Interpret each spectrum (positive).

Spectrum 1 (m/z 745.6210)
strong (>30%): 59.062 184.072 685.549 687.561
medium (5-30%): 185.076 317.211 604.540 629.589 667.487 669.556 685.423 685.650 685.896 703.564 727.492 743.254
SM 37:1;O2, C42H85N2O6P, [M+H]+; sphingomyelin by its class-specific fragments. Sum composition; the individual chains are not resolved. RT 540 s.
Peaks: 184.072: C5H15NO4P+; 317.211: C20H29O3+; 604.540: C35H75NO4P+ (loss of C7H11NO2); 669.556: C40H78O5P+ (loss of C2H8N2O); 685.549: C40H78O6P+ (loss of C2H8N2)

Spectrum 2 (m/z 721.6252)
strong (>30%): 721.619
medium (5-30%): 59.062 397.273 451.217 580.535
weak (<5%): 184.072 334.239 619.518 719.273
Composition C47H81N2O3+; not identified further. This ion alone may not settle the call. RT 546 s.
Peaks: 397.273: C26H37O3+; 580.535: C39H68N2O+•; 619.518: C41H67N2O2+ (loss of C6H14O); 721.619: precursor

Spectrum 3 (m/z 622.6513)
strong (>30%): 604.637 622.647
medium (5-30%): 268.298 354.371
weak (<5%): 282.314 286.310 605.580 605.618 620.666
Likely formula C41H83NO2 ([M+H]+, ion C41H84NO2+). Likely class: Fatty Acyls. RT 547 s.
Structure candidates for C41H83NO2 [M+H]+, most likely first: CCCCCCCCCCCCCCCCCCCCCCC(=O)NC(C)C(O)CCCCCCCCCCCCCCC (in silico) 0.19; not listed 0.81
Peaks: 268.298: C18H38N+; 286.310: C18H40NO+; 354.371: C23H48NO+; 604.637: C41H82NO+ (loss of H2O); 605.618: C41H81O2+ (loss of NH3); 622.647: precursor

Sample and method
Species: Ovis aries
Run details: dose: medium; treatment: gestational BPA; material: plasma
Data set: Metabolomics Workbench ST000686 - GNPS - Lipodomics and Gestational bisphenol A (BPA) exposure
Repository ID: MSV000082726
